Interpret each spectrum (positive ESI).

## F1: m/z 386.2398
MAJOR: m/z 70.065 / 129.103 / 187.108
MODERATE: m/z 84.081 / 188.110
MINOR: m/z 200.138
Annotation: C17H32N5O5+; most likely C17H31N5O5 as [M+H]+. No structure assigned. Class: Polypeptides. Estimated probability 0.99. It comes off at 80 s.
Chance of each structure for C17H31N5O5 [M+H]+: 0.14 CC(NC(=O)C1CCCN1C(=O)C(C)NC(=O)C(N)CCCCN)C(=O)O (in silico) | 0.03 CC(N)C(=O)NC(CCCCN)C(=O)N1CCCC1C(=O)NC(C)C(=O)O (in silico) | 0.83 none of these
Peak formulas, by exact mass: 70.065 C4H8N+ | 84.081 C5H10N+ | 129.103 C6H13N2O+ | 187.108 C8H15N2O3+ loss of C9H17N3O2

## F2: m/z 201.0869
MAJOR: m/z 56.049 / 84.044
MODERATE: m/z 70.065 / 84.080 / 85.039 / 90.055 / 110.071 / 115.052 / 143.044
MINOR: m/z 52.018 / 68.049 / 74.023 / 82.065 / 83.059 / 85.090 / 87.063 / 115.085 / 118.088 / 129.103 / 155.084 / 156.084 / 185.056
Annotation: Ion formula C8H13N2O4+; adduct and structure open. Class: Carboxylic acids and derivatives. Estimated probability 1.00. It comes off at 77 s.
Peak formulas, by exact mass: 52.018 C3H2N+ loss of C5H11NO4 | 56.049 C3H6N+ loss of C5H7NO4 | 68.049 C4H6N+ loss of C4H7NO4 | 70.065 C4H8N+ loss of C4H5NO4 | 74.023 C2H4NO2+ loss of C6H9NO2 | 82.065 C5H8N+ loss of C3H5NO4 | 84.044 C4H6NO+ loss of C4H7NO3 | 84.080 C5H10N+ loss of C3H3NO4 | 85.039 C3H5N2O+ loss of C5H8O3 | 90.055 C3H8NO2+ loss of C5H5NO2 | 129.103 C6H13N2O+ loss of C2O3 | 185.056 C7H9N2O4+ loss of CH4

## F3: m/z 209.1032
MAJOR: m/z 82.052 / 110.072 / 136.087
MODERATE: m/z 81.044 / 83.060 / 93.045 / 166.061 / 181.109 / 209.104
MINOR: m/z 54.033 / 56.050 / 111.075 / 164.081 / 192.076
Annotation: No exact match. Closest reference: Cyclo(his-pro), O=C1NC(Cc2cnc[nH]2)C(=O)N2CCCC12 ([M+H]+ 235.1190), shifted by -26.0157 (-C2H2). 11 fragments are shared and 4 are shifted. Formula C9H12N4O2, [M+H]+. Suggests C2H2 fewer. The scaffold is a hypothesis. It comes off at 78 s.
Peak formulas, by exact mass: 54.033 C3H4N+ loss of C6H9N3O2 | 56.050 C3H6N+ loss of C6H7N3O2 | 81.044 C4H5N2+ loss of C5H8N2O2 | 83.060 C4H7N2+ loss of C5H6N2O2 | 93.045 C5H5N2+ loss of C4H8N2O2 | 110.072 C5H8N3+ loss of C4H5NO2 | 136.087 C7H10N3+ loss of C2H3NO2 | 166.061 C7H8N3O2+ loss of C2H5N | 181.109 C8H13N4O+ loss of CO | 209.104 precursor

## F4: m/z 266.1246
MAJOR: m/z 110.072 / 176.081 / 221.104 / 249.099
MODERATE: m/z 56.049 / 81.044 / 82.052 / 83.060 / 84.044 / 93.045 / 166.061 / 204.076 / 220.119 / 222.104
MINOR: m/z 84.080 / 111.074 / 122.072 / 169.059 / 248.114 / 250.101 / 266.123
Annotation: C11H16N5O3+; most likely C11H15N5O3 as [M+H]+. No structure assigned. Class: Carboxylic acids and derivatives. Estimated probability 0.85. It comes off at 77 s.
Chance of each structure: 0.16 NC(=O)CCC1NC(=O)C(Cc2cnc[nH]2)NC1=O as [M+H]+ (in silico) | 0.06 NC(=O)C(Cc1cnc[nH]1)NC(=O)C1CCC(=O)N1 as [M+H]+ | 0.03 glutaminylhistidine, NC(=O)CCC(N)C(=O)NC(Cc1cnc[nH]1)C(=O)O as [M+H-H2O]+ | 0.75 none of these
Peak formulas, by exact mass: 56.049 C3H6N+ | 81.044 C4H5N2+ loss of C7H11N3O3 | 83.060 C4H7N2+ loss of C7H9N3O3 | 84.044 C4H6NO+ loss of C7H10N4O2 | 84.080 C5H10N+ loss of C6H6N4O3 | 93.045 C5H5N2+ loss of C6H11N3O3 | 110.072 C5H8N3+ loss of C6H8N2O3 | 122.072 C6H8N3+ loss of C5H8N2O3 | 166.061 C7H8N3O2+ loss of C4H8N2O | 176.081 C9H10N3O+ loss of C2H6N2O2 | 220.119 C10H14N5O+ loss of CH2O2 | 221.104 C10H13N4O2+ loss of CH3NO | 248.114 C11H14N5O2+ loss of H2O | 249.099 C11H13N4O3+ loss of NH3 | 266.123 precursor

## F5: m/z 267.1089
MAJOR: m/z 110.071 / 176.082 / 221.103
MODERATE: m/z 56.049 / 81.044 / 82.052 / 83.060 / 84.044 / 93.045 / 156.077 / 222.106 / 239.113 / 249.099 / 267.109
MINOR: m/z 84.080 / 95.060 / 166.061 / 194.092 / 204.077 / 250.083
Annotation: Ion formula C11H15N4O4+; adduct and structure open. Class: Carboxylic acids and derivatives. Estimated probability 1.00. It comes off at 80 s.
Chance of each structure for C11H14N4O4 [M+H]+: 0.08 O=C(O)CCC1NC(=O)C(Cc2cnc[nH]2)NC1=O (in silico) | 0.03 O=C1CCC(C(=O)NC(Cc2cnc[nH]2)C(=O)O)N1 | 0.89 none of these
Peak formulas, by exact mass: 56.049 C3H6N+ | 81.044 C4H5N2+ loss of C7H10N2O4 | 83.060 C4H7N2+ loss of C7H8N2O4 | 84.044 C4H6NO+ loss of C7H9N3O3 | 84.080 C5H10N+ loss of C6H5N3O4 | 93.045 C5H5N2+ loss of C6H10N2O4 | 95.060 C5H7N2+ loss of C6H8N2O4 | 110.071 C5H8N3+ loss of C6H7NO4 | 156.077 C6H10N3O2+ loss of C5H5NO2 | 166.061 C7H8N3O2+ loss of C4H7NO2 | 176.082 C9H10N3O+ loss of C2H5NO3 | 194.092 C9H12N3O2+ loss of C2H3NO2 | 204.077 C10H10N3O2+ loss of CH5NO2 | 221.103 C10H13N4O2+ loss of CH2O2 | 239.113 C10H15N4O3+ loss of CO | 249.099 C11H13N4O3+ loss of H2O | 250.083 C11H12N3O4+ loss of NH3 | 267.109 precursor

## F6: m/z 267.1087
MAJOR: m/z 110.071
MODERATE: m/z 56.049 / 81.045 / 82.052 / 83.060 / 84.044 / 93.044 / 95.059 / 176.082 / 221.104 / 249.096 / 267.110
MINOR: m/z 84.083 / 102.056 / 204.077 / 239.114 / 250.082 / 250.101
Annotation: Ion formula C11H15N4O4+; adduct and structure open. Class: Carboxylic acids and derivatives. Estimated probability 1.00. It comes off at 80 s.
Chance of each structure for C11H14N4O4 [M+H]+: 0.08 O=C(O)CCC1NC(=O)C(Cc2cnc[nH]2)NC1=O (in silico) | 0.03 O=C1CCC(C(=O)NC(Cc2cnc[nH]2)C(=O)O)N1 | 0.89 none of these
Peak formulas, by exact mass: 56.049 C3H6N+ | 81.045 C4H5N2+ loss of C7H10N2O4 | 83.060 C4H7N2+ loss of C7H8N2O4 | 84.044 C4H6NO+ loss of C7H9N3O3 | 93.044 C5H5N2+ loss of C6H10N2O4 | 110.071 C5H8N3+ loss of C6H7NO4 | 176.082 C9H10N3O+ loss of C2H5NO3 | 204.077 C10H10N3O2+ loss of CH5NO2 | 221.104 C10H13N4O2+ loss of CH2O2 | 239.114 C10H15N4O3+ loss of CO | 250.082 C11H12N3O4+ loss of NH3 | 267.110 precursor

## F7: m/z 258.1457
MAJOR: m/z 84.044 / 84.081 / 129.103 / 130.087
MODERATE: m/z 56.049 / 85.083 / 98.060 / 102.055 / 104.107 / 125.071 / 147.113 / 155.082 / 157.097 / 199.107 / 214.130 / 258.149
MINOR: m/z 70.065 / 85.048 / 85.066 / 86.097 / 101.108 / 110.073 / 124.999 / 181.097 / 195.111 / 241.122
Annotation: Ion formula C11H20N3O4+; adduct and structure open. Class: Carboxylic acids and derivatives. Estimated probability 1.00. It comes off at 81 s.
Peak formulas, by exact mass: 56.049 C3H6N+ | 70.065 C4H8N+ loss of C7H12N2O4 | 84.044 C4H6NO+ loss of C7H14N2O3 | 84.081 C5H10N+ loss of C6H10N2O4 | 86.097 C5H12N+ loss of C6H8N2O4 | 98.060 C5H8NO+ loss of C6H12N2O3 | 101.108 C5H13N2+ loss of C6H7NO4 | 102.055 C4H8NO2+ loss of C7H12N2O2 | 104.107 C5H14NO+ loss of C6H6N2O3 | 124.999 C4HN2O3+ loss of C7H19NO | 125.071 C6H9N2O+ loss of C5H11NO3 | 129.103 C6H13N2O+ loss of C5H7NO3 | 130.087 C6H12NO2+ loss of C5H8N2O2 | 147.113 C6H15N2O2+ loss of C5H5NO2 | 155.082 C7H11N2O2+ loss of C4H9NO2 | 157.097 C7H13N2O2+ loss of C4H7NO2 | 181.097 C9H13N2O2+ loss of C2H7NO2 | 199.107 C9H15N2O3+ loss of C2H5NO

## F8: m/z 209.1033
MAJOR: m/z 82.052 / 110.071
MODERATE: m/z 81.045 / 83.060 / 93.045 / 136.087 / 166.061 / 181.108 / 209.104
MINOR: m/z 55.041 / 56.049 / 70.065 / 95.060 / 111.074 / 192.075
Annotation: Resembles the [M+H]+ spectrum of Cyclo(his-pro) (O=C1NC(Cc2cnc[nH]2)C(=O)N2CCCC12, m/z 235.1190); the precursor differs by -C2H2. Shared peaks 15, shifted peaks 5. Likely C9H12N4O2, observed as [M+H]+. Probably C2H2 fewer; the site is not known. The formula is firmer than the structure. It comes off at 77 s.
Peak formulas, by exact mass: 56.049 C3H6N+ loss of C6H7N3O2 | 70.065 C4H8N+ loss of C5H5N3O2 | 81.045 C4H5N2+ loss of C5H8N2O2 | 83.060 C4H7N2+ loss of C5H6N2O2 | 93.045 C5H5N2+ loss of C4H8N2O2 | 95.060 C5H7N2+ loss of C4H6N2O2 | 110.071 C5H8N3+ loss of C4H5NO2 | 136.087 C7H10N3+ loss of C2H3NO2 | 166.061 C7H8N3O2+ loss of C2H5N | 181.108 C8H13N4O+ loss of CO | 209.104 precursor

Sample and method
Source: Pseudomonas aeruginosa
Instrument: timsTOF Pro
Preparation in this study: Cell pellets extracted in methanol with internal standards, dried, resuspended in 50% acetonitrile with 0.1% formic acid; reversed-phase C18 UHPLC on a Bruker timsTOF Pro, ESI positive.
Extract: methanol
Medium: LB medium
Method: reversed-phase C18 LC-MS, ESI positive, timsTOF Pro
Strain: isolate MHH16798
Material: bacterial cell pellet
Time: grown to OD600 about 2
Study: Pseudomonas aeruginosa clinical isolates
Keywords: Pseudomonas aeruginosa
Repository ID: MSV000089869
